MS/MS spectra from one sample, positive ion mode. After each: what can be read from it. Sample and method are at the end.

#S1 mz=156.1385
57.070|5 <C4H9+ (C5H9NO lost)>,58.066|5 <C3H8N+ (C6H10O lost)>,69.070|5 <C5H9+ (C4H9NO lost)>,70.065|1 <C4H8N+ (C5H10O lost)>,71.086|3 <C5H11+ (C4H7NO lost)>,72.937|1,86.097|17 <C5H12N+ (C4H6O lost)>,97.065|1 <C6H9O+ (C3H9N lost)>,97.101|2 <C7H13+ (C2H5NO lost)>,100.076|3 <C5H10NO+ (C4H8 lost)>,111.117|13 <C8H15+ (CH3NO lost)>,114.091|8 <C6H12NO+ (C3H6 lost)>,139.112|1 <C9H15O+ (NH3 lost)>,156.139|100 <C9H18NO+ (precursor)>
Call: The ion is C9H18NO+. Confidence 1.00. Retention time: 2.5 min.

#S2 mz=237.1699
59.050|100 <C3H7O+>,84.081|5,103.075|25 <C5H11O2+>,110.071|11
Call: Likely formula C11H24O5 ([M+H]+, ion C11H25O5+). Likely class: Organooxygen compounds. Confidence 0.95. Retention time: 2.5 min.
Structure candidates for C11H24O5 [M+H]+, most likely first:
  COCCOCCCOCCOCCOC (in silico): 0.09
  COCCOCCOCC(C)OCCOC (in silico): 0.06
  1-[1-[2-(2-methoxyethoxy)ethoxy]propan-2-yloxy]propan-2-ol, COCCOCCOCC(C)OCC(C)O: 0.04
  something else: 0.81

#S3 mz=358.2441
59.050|5 <C3H7O+>,70.065|6,87.044|5 <C4H7O2+>,89.060|100 <C4H9O2+>,133.086|62 <C6H13O3+>,147.102|5 <C7H15O3+>,177.113|14 <C8H17O4+>,239.149|5 <C10H23O6+>,341.217|13 <C15H33O8+ (NH3 lost)>
Call: Likely formula C15H32O8 ([M+NH4]+, ion C15H36NO8+). Confidence 1.00. Retention time: 2.6 min.
Structure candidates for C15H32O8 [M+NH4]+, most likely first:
  COCCOCCOCCOCCOCCOCCOCCO: 0.30
  OCCCOCCOCCOCCOCCOCCOCCO: 0.19
  CC(O)COCCOCCOCCOCCOCCOCCO: 0.17
  CC(CO)OCCOCCOCCOCCOCCOCCO (in silico): 0.03
  something else: 0.31

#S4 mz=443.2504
70.065|80 <C4H8N+>,72.081|5 <C4H10N+>,187.108|16 <C8H15N2O3+>,229.155|100 <C11H21N2O3+>,230.158|5
Call: Likely formula C20H34N4O7 ([M+H]+, ion C20H35N4O7+). Confidence 1.00. Retention time: 2.6 min.
Structure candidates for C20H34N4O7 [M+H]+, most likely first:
  CC(C)CC(NC(=O)C1CCCN1C(=O)C(NC(=O)C(N)CC(=O)O)C(C)C)C(=O)O (in silico): 0.07
  CCC(C)C(NC(=O)C1CCCN1C(=O)C(NC(=O)C(N)CC(=O)O)C(C)C)C(=O)O (in silico): 0.04
  something else: 0.89

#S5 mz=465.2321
70.065|72 <C4H8N+>,86.097|10 <C5H12N+>,108.962|5,110.072|7 <C5H8N3+>,120.081|7 <C8H10N+>,127.087|7 <C6H11N2O+>,138.053|10 <C5H9NNaO2+>,169.868|5,237.121|29 <C10H18N2NaO3+>,251.136|8,266.132|6,350.205|44 <C16H29N3NaO4+>,352.148|62 <C14H23N3NaO6+>,465.234|100 <C20H34N4NaO7+ (precursor)>
Call: Likely formula C20H34N4O7 ([M+Na]+, ion C20H34N4NaO7+). Confidence 0.96. Retention time: 2.6 min.
Structure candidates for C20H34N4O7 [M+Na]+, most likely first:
  CCC(C)C(NC(=O)C1CCCN1C(=O)C(NC(=O)C(N)CC(=O)O)C(C)C)C(=O)O (in silico): 0.07
  CC(C)CC(NC(=O)C1CCCN1C(=O)C(NC(=O)C(N)CC(=O)O)C(C)C)C(=O)O (in silico): 0.05
  something else: 0.88

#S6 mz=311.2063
59.050|32 <C3H7O+>,87.044|5 <C4H7O2+>,89.060|100 <C4H9O2+>,103.075|15 <C5H11O2+>,133.086|42 <C6H13O3+>,147.102|11 <C7H15O3+>
Call: The ion is C14H31O7+. Likely class: Organooxygen compounds. Confidence 1.00. Retention time: 2.6 min.

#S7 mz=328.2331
59.050|36 <C3H7O+>,70.066|5,87.044|6 <C4H7O2+>,89.060|100 <C4H9O2+>,101.060|5 <C5H9O2+>,103.076|26 <C5H11O2+>,133.086|51 <C6H13O3+>,147.102|26 <C7H15O3+>,177.112|5 <C8H17O4+>,191.127|7,311.207|17 <C14H31O7+ (NH3 lost)>
Call: Likely formula C14H30O7 ([M+NH4]+, ion C14H34NO7+). Likely class: Organooxygen compounds. Confidence 0.97. Retention time: 2.7 min.
Structure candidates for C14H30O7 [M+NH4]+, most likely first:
  OCCCOCCOCCOCCOCCOCCCO: 0.10
  OCCCOCCCOCCOCCOCCOCCO (in silico): 0.05
  CC(O)COC(C)COCCOCCOCCOCCO (in silico): 0.04
  something else: 0.81

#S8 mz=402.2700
70.065|19,86.096|10,87.044|4 <C4H7O2+>,89.060|100 <C4H9O2+>,133.086|64 <C6H13O3+>,177.113|10 <C8H17O4+>,385.244|5 <C17H37O9+ (NH3 lost)>
Call: Likely formula C17H36O9 ([M+NH4]+, ion C17H40NO9+). Confidence 0.96. Retention time: 2.7 min.
Structure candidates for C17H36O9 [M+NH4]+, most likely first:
  COCCOCCOCCOCCOCCOCCOCCOCCO: 0.23
  OCCOCCOCCOCCCOCCOCCOCCOCCO (in silico): 0.06
  OCCOCCOCCCOCCOCCOCCOCCOCCO (in silico): 0.03
  something else: 0.68

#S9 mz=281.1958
59.050|100 <C3H7O+>,89.060|33 <C4H9O2+>,101.060|5 <C5H9O2+>,103.075|37 <C5H11O2+>,147.102|8 <C7H15O3+>
Call: Likely formula C13H28O6 ([M+H]+, ion C13H29O6+). Confidence 0.99. Retention time: 2.8 min.

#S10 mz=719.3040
70.065|100 <C4H8N+>,127.087|46 <C6H11N2O+>,136.076|89 <C8H10NO+>,155.082|36 <C7H11N2O2+>,193.097|7 <C10H13N2O2+>,221.092|9 <C11H13N2O3+>,279.134|71 <C14H19N2O4+>,280.137|4,336.155|24 <C16H22N3O5+>
Call: The ion is C36H43N6O10+. Likely class: Polypeptides. Confidence 0.98. Retention time: 2.8 min.

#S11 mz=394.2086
70.065|100 <C4H8N+>,84.044|12 <C4H6NO+>,101.071|19 <C4H9N2O+>,115.087|14 <C5H11N2O+>,126.055|9 <C6H8NO2+>,141.102|74 <C7H13N2O+>,169.097|66 <C8H13N2O2+>,195.113|11 <C10H15N2O2+>,226.119|23 <C10H16N3O3+>,266.149|10 <C13H20N3O3+>,283.176|10 <C13H23N4O3+>,323.173|33,366.214|12 <C17H28N5O4+ (CO lost)>,394.207|18 <C18H28N5O5+ (precursor)>
Call: Likely formula C18H27N5O5 ([M+H]+, ion C18H28N5O5+). Likely class: Carboxylic acids and derivatives. Confidence 1.00. Retention time: 2.8 min.

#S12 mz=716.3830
70.065|100 <C4H8N+>,86.097|77 <C5H12N+>,157.097|28 <C7H13N2O2+>,167.082|78 <C8H11N2O2+>,171.076|7 <C7H11N2O3+>,185.092|40 <C8H13N2O3+>,199.071|9 <C8H11N2O4+>,199.180|11 <C11H23N2O+>,280.165|32 <C14H22N3O3+>,298.176|21 <C14H24N3O4+>,365.146|11,383.156|9,496.240|8,500.309|7 <C23H42N5O7+>
Call: Likely formula C31H53N7O12 ([M+H]+, ion C31H54N7O12+). Confidence 0.98. Retention time: 2.8 min.

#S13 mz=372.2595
59.050|21 <C3H7O+>,70.066|5,87.044|7 <C4H7O2+>,89.060|100 <C4H9O2+>,103.075|12 <C5H11O2+>,133.086|48 <C6H13O3+>,147.102|16 <C7H15O3+>,177.112|8 <C8H17O4+>,191.128|5 <C9H19O4+>,355.232|8 <C16H35O8+ (NH3 lost)>
Call: Likely formula C16H34O8 ([M+NH4]+, ion C16H38NO8+). Likely class: Organooxygen compounds. Confidence 1.00. Retention time: 2.8 min.
Structure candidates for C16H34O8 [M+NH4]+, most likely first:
  COCCOCCOCCOCCOCCOCCOCCOC: 0.08
  CC(O)COC(C)COCCOCCOCCOCCOCCO (in silico): 0.06
  OCCCOCCOCCOCCOCCOCCOCCCO: 0.04
  something else: 0.82

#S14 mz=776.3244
70.065|100 <C4H8N+>,84.044|5 <C4H6NO+>,127.087|54 <C6H11N2O+>,136.076|78 <C8H10NO+>,155.082|43 <C7H11N2O2+>,193.097|45 <C10H13N2O2+>,221.092|20 <C11H13N2O3+>,233.091|5,278.113|11 <C13H16N3O4+>,279.134|79 <C14H19N2O4+>,280.137|6,311.140|7 <C18H19N2O3+>,336.155|30 <C16H22N3O5+>
Call: The ion is C38H46N7O11+. Confidence 0.97. Retention time: 2.8 min.

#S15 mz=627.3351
70.065|100 <C4H8N+>,84.045|13 <C4H6NO+>,86.097|52 <C5H12N+>,155.082|5 <C7H11N2O2+>,157.097|20 <C7H13N2O2+>,167.082|43 <C8H11N2O2+>,185.092|22 <C8H13N2O3+>,280.166|16 <C14H22N3O3+>,298.176|14 <C14H24N3O4+>
Call: The ion is C28H47N6O10+. Likely class: Carboxylic acids and derivatives. Confidence 0.97. Retention time: 2.9 min.

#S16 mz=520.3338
70.065|14,87.044|9 <C4H7O2+>,89.060|100 <C4H9O2+>,133.086|59 <C6H13O3+>,177.112|15 <C8H17O4+>
Call: The ion is C22H50NO12+. Likely class: Organooxygen compounds. Confidence 0.98. Retention time: 2.9 min.

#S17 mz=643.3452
70.065|100 <C4H8N+>,98.060|8 <C5H8NO+>,126.055|6 <C6H8NO2+>,127.087|7 <C6H11N2O+>,136.076|45 <C8H10NO+>,155.082|11 <C7H11N2O2+>,229.155|24 <C11H21N2O3+>,233.129|25 <C13H17N2O2+>,261.123|14 <C14H17N2O3+>,286.176|6 <C13H24N3O4+>,383.228|10 <C18H31N4O5+>,480.281|14 <C23H38N5O6+>
Call: Likely formula C32H46N6O8 ([M+H]+, ion C32H47N6O8+). Likely class: Polypeptides. Confidence 1.00. Retention time: 2.9 min.
Structure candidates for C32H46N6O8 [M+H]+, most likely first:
  CCC(C)C(NC(=O)C1CCCN1C(=O)CNC(=O)C1CCCN1C(=O)C1CCCN1C(=O)C(N)Cc1ccc(O)cc1)C(=O)O (in silico): 0.09
  CC(C)CC(NC(=O)C1CCCN1C(=O)CNC(=O)C1CCCN1C(=O)C1CCCN1C(=O)C(N)Cc1ccc(O)cc1)C(=O)O (in silico): 0.07
  something else: 0.84

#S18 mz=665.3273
70.065|100 <C4H8N+>,84.045|20 <C4H6NO+>,101.071|14 <C4H9N2O+>,116.071|17 <C5H10NO2+>,127.087|6 <C6H11N2O+>,129.102|8 <C6H13N2O+>,136.076|5 <C8H10NO+>,226.119|7 <C10H16N3O3+>,292.128|6 <C12H19N3NaO4+>,389.181|7 <C17H26N4NaO5+>,403.196|6 <C18H28N4NaO5+>,455.189|8 <C18H27N6O8+>,552.244|33 <C26H35N5NaO7+>,665.326|51 <C32H46N6NaO8+ (precursor)>
Call: Likely formula C32H46N6O8 ([M+Na]+, ion C32H46N6NaO8+). Confidence 0.93. Retention time: 2.9 min.
Structure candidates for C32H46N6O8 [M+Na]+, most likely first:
  CCC(C)C(NC(=O)C1CCCN1C(=O)CNC(=O)C1CCCN1C(=O)C1CCCN1C(=O)C(N)Cc1ccc(O)cc1)C(=O)O (in silico): 0.09
  CC(C)CC(NC(=O)C1CCCN1C(=O)CNC(=O)C1CCCN1C(=O)C1CCCN1C(=O)C(N)Cc1ccc(O)cc1)C(=O)O (in silico): 0.05
  something else: 0.86

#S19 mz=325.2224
59.050|100 <C3H7O+>,70.065|4,87.044|6 <C4H7O2+>,89.060|78 <C4H9O2+>,101.060|8 <C5H9O2+>,103.075|45 <C5H11O2+>,133.086|24 <C6H13O3+>,147.102|26 <C7H15O3+>,161.117|4 <C8H17O3+>
Call: Likely formula C15H32O7 ([M+H]+, ion C15H33O7+). Likely class: Organooxygen compounds. Confidence 0.99. Retention time: 2.9 min.
Structure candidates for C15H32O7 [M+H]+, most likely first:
  OCCCOCCCOCCCOCCOCCOCCO (in silico): 0.06
  CCOCCOCCOCCOCCOCCOCCOC: 0.05
  COCCOCCCOCCOCCOCCOCCOC (in silico): 0.03
  something else: 0.86

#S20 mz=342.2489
59.050|100 <C3H7O+>,70.066|14,86.097|17,87.044|14 <C4H7O2+>,89.060|98 <C4H9O2+>,101.060|14 <C5H9O2+>,103.075|54 <C5H11O2+>,110.071|6,133.086|29 <C6H13O3+>,147.101|47 <C7H15O3+>,161.118|7 <C8H17O3+>,191.128|5,223.155|6 <C10H23O5+>,325.221|8
Call: Likely formula C15H32O7 ([M+NH4]+, ion C15H36NO7+). Likely class: Organooxygen compounds. Confidence 0.99. Retention time: 2.9 min.
Structure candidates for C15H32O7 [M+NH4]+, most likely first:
  CCOCCOCCOCCOCCOCCOCCOC: 0.11
  COCCOCCCOCCOCCOCCOCCOC (in silico): 0.08
  OCCCOCCCOCCCOCCOCCOCCO (in silico): 0.03
  something else: 0.78

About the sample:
Source: Homo sapiens
Instrument: Q Exactive
Preparation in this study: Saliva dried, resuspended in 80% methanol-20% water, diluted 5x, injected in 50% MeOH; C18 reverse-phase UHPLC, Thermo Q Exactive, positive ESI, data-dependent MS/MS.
Sample metadata: extract: 80% methanol; material: saliva; time: 19:00 h
Data set: SEED - Saliva Dataset
